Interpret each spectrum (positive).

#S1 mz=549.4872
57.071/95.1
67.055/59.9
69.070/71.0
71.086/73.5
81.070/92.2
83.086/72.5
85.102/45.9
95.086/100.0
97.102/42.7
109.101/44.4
The ion is C35H65O4+. Likely class: Glycerolipids. Observed at 913 s.
Assigned peaks: 57.071 C4H9+; 67.055 C5H7+; 69.070 C5H9+; 71.086 C5H11+; 81.070 C6H9+; 83.086 C6H11+; 85.102 C6H13+; 95.086 C7H11+; 97.102 C7H13+; 109.101 C8H13+

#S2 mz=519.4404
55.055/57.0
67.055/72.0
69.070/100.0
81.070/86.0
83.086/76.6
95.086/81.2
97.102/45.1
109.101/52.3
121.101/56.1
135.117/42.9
The ion is C33H59O4+. Likely class: Glycerolipids. Observed at 858 s.
Assigned peaks: 55.055 C4H7+; 67.055 C5H7+; 69.070 C5H9+; 81.070 C6H9+; 83.086 C6H11+; 95.086 C7H11+; 97.102 C7H13+; 109.101 C8H13+; 121.101 C9H13+; 135.117 C10H15+

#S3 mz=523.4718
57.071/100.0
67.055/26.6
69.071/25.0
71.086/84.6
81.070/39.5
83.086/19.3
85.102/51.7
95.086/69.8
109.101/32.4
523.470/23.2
Likely formula C33H64O5 ([M+H-H2O]+, ion C33H63O4+). Likely class: Glycerolipids. Observed at 906 s.
Assigned peaks: 57.071 C4H9+; 67.055 C5H7+; 69.071 C5H9+; 71.086 C5H11+; 81.070 C6H9+; 83.086 C6H11+; 85.102 C6H13+; 95.086 C7H11+; 109.101 C8H13+; 523.470 C33H63O4+ (precursor)

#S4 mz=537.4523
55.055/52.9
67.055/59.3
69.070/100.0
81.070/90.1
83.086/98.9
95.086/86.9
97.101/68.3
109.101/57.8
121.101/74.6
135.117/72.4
Likely formula C33H60O5 ([M+H]+, ion C33H61O5+). Likely class: Glycerolipids. Observed at 861 s.
Assigned peaks: 55.055 C4H7+; 67.055 C5H7+; 69.070 C5H9+; 81.070 C6H9+; 83.086 C6H11+; 95.086 C7H11+; 97.101 C7H13+; 109.101 C8H13+; 121.101 C9H13+; 135.117 C10H15+

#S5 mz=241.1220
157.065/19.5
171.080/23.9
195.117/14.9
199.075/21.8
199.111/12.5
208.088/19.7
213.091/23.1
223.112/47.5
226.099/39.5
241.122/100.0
The ion is C16H17O2+. Observed at 874 s.
Assigned peaks: 157.065 C11H9O+ (C5H8O lost); 171.080 C12H11O+ (C4H6O lost); 195.117 C15H15+ (CH2O2 lost); 199.075 C13H11O2+ (C3H6 lost); 208.088 C15H12O+•; 213.091 C14H13O2+ (C2H4 lost); 223.112 C16H15O+ (H2O lost); 226.099 C15H14O2+•; 241.122 C16H17O2+ (precursor)

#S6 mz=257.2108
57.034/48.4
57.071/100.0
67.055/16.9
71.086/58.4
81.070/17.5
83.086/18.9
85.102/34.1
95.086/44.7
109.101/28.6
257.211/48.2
The ion is C15H29O3+. Observed at 849 s.
Assigned peaks: 57.034 C3H5O+; 57.071 C4H9+; 67.055 C5H7+ (C10H22O3 lost); 71.086 C5H11+ (C10H18O3 lost); 81.070 C6H9+ (C9H20O3 lost); 83.086 C6H11+ (C9H18O3 lost); 85.102 C6H13+ (C9H16O3 lost); 95.086 C7H11+ (C8H18O3 lost); 109.101 C8H13+ (C7H16O3 lost); 257.211 C15H29O3+ (precursor)

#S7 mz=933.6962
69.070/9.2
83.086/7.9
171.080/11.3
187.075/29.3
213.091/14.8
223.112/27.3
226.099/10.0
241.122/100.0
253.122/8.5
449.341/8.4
The ion is C62H93O6+. Likely class: Prenol lipids. Observed at 872 s.
Assigned peaks: 69.070 C5H9+; 83.086 C6H11+; 171.080 C12H11O+; 187.075 C12H11O2+; 213.091 C14H13O2+; 223.112 C16H15O+; 226.099 C15H14O2+•; 241.122 C16H17O2+; 253.122 C17H17O2+
Possible structures for C31H46O3 [2M+H]+ (probability): Phytonadione epoxide, (E,2S,3R)-, CC(=CCC12OC1(C)C(=O)c1ccccc1C2=O)CCCC(C)CCCC(C)CCCC(C)C: 0.23; CC(=CCC1=C(C)C(=O)c2ccccc2C1=O)CC(O)CC(C)CCCC(C)CCCC(C)C: 0.19; none of these: 0.58

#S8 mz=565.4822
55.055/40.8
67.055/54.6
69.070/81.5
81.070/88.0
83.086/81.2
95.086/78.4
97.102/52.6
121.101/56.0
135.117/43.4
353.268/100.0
Likely formula C35H64O5 ([M+H]+, ion C35H65O5+). Likely class: Glycerolipids. Observed at 897 s.
Assigned peaks: 55.055 C4H7+; 67.055 C5H7+; 69.070 C5H9+; 81.070 C6H9+; 83.086 C6H11+; 95.086 C7H11+; 97.102 C7H13+; 121.101 C9H13+; 135.117 C10H15+; 353.268 C21H37O4+

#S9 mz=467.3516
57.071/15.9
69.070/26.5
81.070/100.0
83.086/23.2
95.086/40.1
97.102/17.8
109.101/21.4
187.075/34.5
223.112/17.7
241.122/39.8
The ion is C31H47O3+. Observed at 873 s.
Assigned peaks: 57.071 C4H9+; 69.070 C5H9+; 81.070 C6H9+; 83.086 C6H11+; 95.086 C7H11+; 97.102 C7H13+; 109.101 C8H13+; 187.075 C12H11O2+; 223.112 C16H15O+; 241.122 C16H17O2+

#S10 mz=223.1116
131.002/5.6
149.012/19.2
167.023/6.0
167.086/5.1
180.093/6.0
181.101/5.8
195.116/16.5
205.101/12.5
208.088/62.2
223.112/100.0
The ion is C16H15O+. Observed at 873 s.
Assigned peaks: 167.086 C13H11+ (C3H4O lost); 181.101 C14H13+ (C2H2O lost); 195.116 C15H15+ (CO lost); 205.101 C16H13+ (H2O lost); 208.088 C15H12O+•; 223.112 C16H15O+ (precursor)

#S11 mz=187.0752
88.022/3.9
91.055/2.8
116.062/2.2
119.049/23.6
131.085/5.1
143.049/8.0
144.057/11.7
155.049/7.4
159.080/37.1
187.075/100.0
The ion is C12H11O2+. Observed at 848 s.
Assigned peaks: 91.055 C7H7+ (C5H4O2 lost); 119.049 C8H7O+ (C4H4O lost); 131.085 C10H11+ (C2O2 lost); 143.049 C10H7O+ (C2H4O lost); 144.057 C10H8O+•; 155.049 C11H7O+ (CH4O lost); 159.080 C11H11O+ (CO lost); 187.075 C12H11O2+ (precursor)

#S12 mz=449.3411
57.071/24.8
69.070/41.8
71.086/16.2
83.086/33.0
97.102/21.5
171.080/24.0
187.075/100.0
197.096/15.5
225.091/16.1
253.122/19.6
The ion is C31H45O2+. Observed at 872 s.
Assigned peaks: 57.071 C4H9+; 69.070 C5H9+; 71.086 C5H11+; 83.086 C6H11+; 97.102 C7H13+; 171.080 C12H11O+; 187.075 C12H11O2+; 197.096 C14H13O+; 225.091 C15H13O2+; 253.122 C17H17O2+ (C14H28 lost)

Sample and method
Organism: Synechococcus elongatus
Instrument: Q Exactive HF
Preparation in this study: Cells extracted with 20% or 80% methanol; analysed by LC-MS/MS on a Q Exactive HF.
This injection: extract: 80% methanol; strain: PCC 7942; genotype: wild type
Data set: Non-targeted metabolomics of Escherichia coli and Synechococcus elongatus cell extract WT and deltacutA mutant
